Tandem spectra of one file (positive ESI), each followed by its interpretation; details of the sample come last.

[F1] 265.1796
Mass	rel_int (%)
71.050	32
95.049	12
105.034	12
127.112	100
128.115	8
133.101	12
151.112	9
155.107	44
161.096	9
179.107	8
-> Ion formula C16H25O3+; adduct and structure open. Confidence 0.98. Elutes at 2.9 min.
Peaks: 71.050 C4H7O+; 95.049 C6H7O+; 105.034 C7H5O+; 127.112 C8H15O+; 133.101 C10H13+; 151.112 C10H15O+; 155.107 C9H15O2+; 161.096 C11H13O+; 179.107 C11H15O2+ (C5H10O lost)

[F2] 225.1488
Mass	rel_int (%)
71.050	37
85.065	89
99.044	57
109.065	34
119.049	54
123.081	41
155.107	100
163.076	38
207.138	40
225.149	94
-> Ion formula C13H21O3+; adduct and structure open. Confidence 1.00. Elutes at 2.7 min.
Peaks: 71.050 C4H7O+; 85.065 C5H9O+; 99.044 C5H7O2+; 109.065 C7H9O+; 119.049 C8H7O+; 155.107 C9H15O2+ (C4H6O lost); 163.076 C10H11O2+ (C3H10O lost); 207.138 C13H19O2+ (H2O lost); 225.149 precursor

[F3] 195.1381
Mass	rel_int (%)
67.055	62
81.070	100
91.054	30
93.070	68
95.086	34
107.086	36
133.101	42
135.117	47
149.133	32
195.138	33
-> Ion formula C12H19O2+; adduct and structure open. Confidence 1.00. Elutes at 2.9 min.
Peaks: 67.055 C5H7+; 81.070 C6H9+; 91.054 C7H7+; 93.070 C7H9+; 95.086 C7H11+; 107.086 C8H11+ (C4H8O2 lost); 133.101 C10H13+ (C2H6O2 lost); 135.117 C10H15+ (C2H4O2 lost); 149.133 C11H17+ (CH2O2 lost); 195.138 precursor

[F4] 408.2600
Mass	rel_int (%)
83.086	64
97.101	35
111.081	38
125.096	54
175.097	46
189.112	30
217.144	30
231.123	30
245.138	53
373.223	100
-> Ion C19H38NO8+, likely [M+NH4]+ of C19H34O8; structure open. Confidence 0.99. Elutes at 2.8 min.
Peaks: 83.086 C6H11+; 97.101 C7H13+; 111.081 C7H11O+; 175.097 C8H15O4+; 189.112 C9H17O4+; 217.144 C11H21O4+; 231.123 C11H19O5+; 245.138 C12H21O5+; 373.223 C19H33O7+ (H2O + NH3 lost)

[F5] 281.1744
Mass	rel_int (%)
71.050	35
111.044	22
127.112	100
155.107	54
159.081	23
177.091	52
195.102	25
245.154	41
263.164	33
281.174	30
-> Ion formula C16H25O4+; adduct and structure open. Confidence 0.99. Elutes at 2.7 min.
Peaks: 71.050 C4H7O+; 111.044 C6H7O2+; 127.112 C8H15O+; 155.107 C9H15O2+; 177.091 C11H13O2+; 195.102 C11H15O3+ (C5H10O lost); 245.154 C16H21O2+ (2 H2O lost); 263.164 C16H23O3+ (H2O lost); 281.174 precursor

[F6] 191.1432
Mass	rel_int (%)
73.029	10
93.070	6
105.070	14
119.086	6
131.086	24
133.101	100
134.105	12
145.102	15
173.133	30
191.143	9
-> Ion formula C13H19O+; adduct and structure open. Confidence 1.00. Elutes at 2.7 min.
Peaks: 93.070 C7H9+ (C6H10O lost); 105.070 C8H9+ (C5H10O lost); 119.086 C9H11+ (C4H8O lost); 131.086 C10H11+ (C3H8O lost); 133.101 C10H13+ (C3H6O lost); 145.102 C11H13+ (C2H6O lost); 173.133 C13H17+ (H2O lost); 191.143 precursor

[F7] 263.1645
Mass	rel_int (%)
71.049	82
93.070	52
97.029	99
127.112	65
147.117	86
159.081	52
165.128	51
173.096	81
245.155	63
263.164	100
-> Ion formula C16H23O3+; adduct and structure open. Confidence 1.00. Elutes at 2.7 min.
Peaks: 71.049 C4H7O+; 93.070 C7H9+; 97.029 C5H5O2+; 127.112 C8H15O+; 147.117 C11H15+; 159.081 C11H11O+; 165.128 C11H17O+ (C5H6O2 lost); 173.096 C12H13O+ (C4H10O2 lost); 245.155 C16H21O2+ (H2O lost); 263.164 precursor

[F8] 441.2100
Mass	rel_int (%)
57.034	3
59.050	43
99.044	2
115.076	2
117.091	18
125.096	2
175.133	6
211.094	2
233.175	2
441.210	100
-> Ion C20H34NaO9+, likely [M+Na]+ of C20H34O9; structure open. Confidence 0.98. Elutes at 2.9 min.
Peaks: 57.034 C3H5O+; 59.050 C3H7O+; 99.044 C5H7O2+; 117.091 C6H13O2+; 175.133 C9H19O3+; 233.175 C12H25O4+; 441.210 precursor

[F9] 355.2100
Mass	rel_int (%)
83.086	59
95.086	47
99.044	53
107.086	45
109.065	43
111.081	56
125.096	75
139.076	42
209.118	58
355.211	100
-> Ion formula C19H31O6+; adduct and structure open. Confidence 0.93. Elutes at 2.8 min.
Peaks: 83.086 C6H11+; 95.086 C7H11+; 99.044 C5H7O2+; 107.086 C8H11+; 109.065 C7H9O+; 111.081 C7H11O+; 139.076 C8H11O2+; 209.118 C12H17O3+; 355.211 precursor

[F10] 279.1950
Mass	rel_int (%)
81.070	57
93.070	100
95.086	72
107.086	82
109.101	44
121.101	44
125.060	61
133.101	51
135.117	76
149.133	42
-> Ion formula C17H27O3+; adduct and structure open. Confidence 1.00. Elutes at 2.8 min.
Peaks: 81.070 C6H9+; 93.070 C7H9+; 95.086 C7H11+; 107.086 C8H11+; 109.101 C8H13+; 125.060 C7H9O2+; 133.101 C10H13+; 135.117 C10H15+; 149.133 C11H17+

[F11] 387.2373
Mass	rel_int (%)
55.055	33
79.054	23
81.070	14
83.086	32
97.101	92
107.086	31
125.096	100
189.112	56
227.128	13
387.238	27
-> Ion formula C20H35O7+; adduct and structure open. Confidence 1.00. Elutes at 2.9 min.
Peaks: 55.055 C4H7+; 79.054 C6H7+; 81.070 C6H9+; 83.086 C6H11+; 97.101 C7H13+; 107.086 C8H11+; 189.112 C9H17O4+; 227.128 C12H19O4+; 387.238 precursor

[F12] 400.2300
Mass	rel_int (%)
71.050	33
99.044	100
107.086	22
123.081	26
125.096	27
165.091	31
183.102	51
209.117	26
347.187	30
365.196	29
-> Ion C20H34NO7+, likely [M+NH4]+ of C20H30O7; structure open. Confidence 0.93. Elutes at 2.8 min.
Peaks: 71.050 C4H7O+; 99.044 C5H7O2+; 107.086 C8H11+; 165.091 C10H13O2+; 183.102 C10H15O3+; 209.117 C12H17O3+; 347.187 C20H27O5+ (2 H2O + NH3 lost); 365.196 C20H29O6+ (H2O + NH3 lost)

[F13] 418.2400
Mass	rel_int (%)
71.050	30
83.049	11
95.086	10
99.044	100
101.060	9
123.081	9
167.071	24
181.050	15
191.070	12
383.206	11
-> Ion C20H36NO8+, likely [M+NH4]+ of C20H32O8; structure open. Confidence 0.92. Elutes at 2.8 min.
Peaks: 71.050 C4H7O+; 83.049 C5H7O+; 95.086 C7H11+; 99.044 C5H7O2+; 101.060 C5H9O2+; 167.071 C9H11O3+; 181.050 C9H9O4+; 191.070 C11H11O3+; 383.206 C20H31O7+ (H2O + NH3 lost)

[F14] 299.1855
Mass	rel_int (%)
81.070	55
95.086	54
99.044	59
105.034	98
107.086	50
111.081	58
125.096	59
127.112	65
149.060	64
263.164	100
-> Ion formula probably C16H27O5+. Confidence 0.79. Elutes at 2.8 min.
Peaks: 81.070 C6H9+; 95.086 C7H11+; 99.044 C5H7O2+; 105.034 C7H5O+; 107.086 C8H11+; 111.081 C7H11O+; 127.112 C8H15O+; 149.060 C9H9O2+; 263.164 C16H23O3+ (2 H2O lost)

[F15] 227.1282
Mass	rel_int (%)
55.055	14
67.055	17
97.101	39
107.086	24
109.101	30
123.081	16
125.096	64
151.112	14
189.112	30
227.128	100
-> Ion formula C12H19O4+; adduct and structure open. Confidence 1.00. Elutes at 2.9 min.
Peaks: 55.055 C4H7+; 67.055 C5H7+; 97.101 C7H13+; 107.086 C8H11+; 109.101 C8H13+; 151.112 C10H15O+ (C2H4O3 lost); 189.112 C9H17O4+ (C3H2 lost); 227.128 precursor

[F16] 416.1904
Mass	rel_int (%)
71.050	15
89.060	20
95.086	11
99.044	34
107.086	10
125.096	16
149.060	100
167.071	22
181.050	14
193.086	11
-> Ion C19H30NO9+, likely [M+NH4]+ of C19H26O9; structure open. Class: Benzene and substituted derivatives. Confidence 0.93. Elutes at 2.9 min.
Peaks: 71.050 C4H7O+; 89.060 C4H9O2+; 95.086 C7H11+; 99.044 C5H7O2+; 107.086 C8H11+; 149.060 C9H9O2+; 167.071 C9H11O3+; 181.050 C9H9O4+; 193.086 C11H13O3+
Ranked candidates for C19H26O9 [M+NH4]+: O=C(CCC(=O)OCCOCCOC(=O)c1ccccc1)OCCOCCO (in silico) (0.11); other (0.89)

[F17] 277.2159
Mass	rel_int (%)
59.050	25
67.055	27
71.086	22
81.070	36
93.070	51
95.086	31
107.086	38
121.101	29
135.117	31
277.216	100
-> Ion formula C18H29O2+; adduct and structure open. Confidence 1.00. Elutes at 2.9 min.
Peaks: 59.050 C3H7O+; 67.055 C5H7+; 71.086 C5H11+; 81.070 C6H9+; 93.070 C7H9+; 95.086 C7H11+; 107.086 C8H11+; 135.117 C10H15+; 277.216 precursor

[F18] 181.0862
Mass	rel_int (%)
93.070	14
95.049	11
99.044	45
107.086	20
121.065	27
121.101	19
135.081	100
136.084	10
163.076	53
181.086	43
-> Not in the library, but it fragments like Phloroglucinol (Oc1cc(O)cc(O)c1) offset by +54.0470 = +C4H6. So [M+H]+ of C10H12O3. The scaffold is a hypothesis. Elutes at 2.8 min.
Peaks: 99.044 C5H7O2+ (C5H6O lost); 107.086 C8H11+ (C2H2O3 lost); 121.065 C8H9O+ (C2H4O2 lost); 135.081 C9H11O+ (CH2O2 lost); 163.076 C10H11O2+ (H2O lost); 181.086 precursor

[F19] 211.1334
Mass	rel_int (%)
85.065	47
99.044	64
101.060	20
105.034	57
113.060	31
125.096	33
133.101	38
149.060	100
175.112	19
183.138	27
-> Ion formula C12H19O3+; adduct and structure open. Confidence 1.00. Elutes at 2.9 min.
Peaks: 85.065 C5H9O+; 99.044 C5H7O2+; 101.060 C5H9O2+; 105.034 C7H5O+; 113.060 C6H9O2+ (C6H10O lost); 133.101 C10H13+ (C2H6O3 lost); 149.060 C9H9O2+ (C3H10O lost); 175.112 C12H15O+ (2 H2O lost); 183.138 C11H19O2+ (CO lost)

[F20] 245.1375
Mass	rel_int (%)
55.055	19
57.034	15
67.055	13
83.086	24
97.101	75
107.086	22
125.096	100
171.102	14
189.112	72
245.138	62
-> Ion formula C12H21O5+; adduct and structure open. Confidence 1.00. Elutes at 2.9 min.
Peaks: 55.055 C4H7+; 57.034 C3H5O+; 67.055 C5H7+; 83.086 C6H11+; 97.101 C7H13+; 107.086 C8H11+; 171.102 C9H15O3+ (C3H6O2 lost); 189.112 C9H17O4+ (C3H4O lost); 245.138 precursor

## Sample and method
Source: Homo sapiens
MS platform: Q Exactive
This injection: method: C18 reverse phase, positive ESI, Q Exactive; time: day 3; material: arm skin swab; extract: ethanol-water (9:1)
Accession: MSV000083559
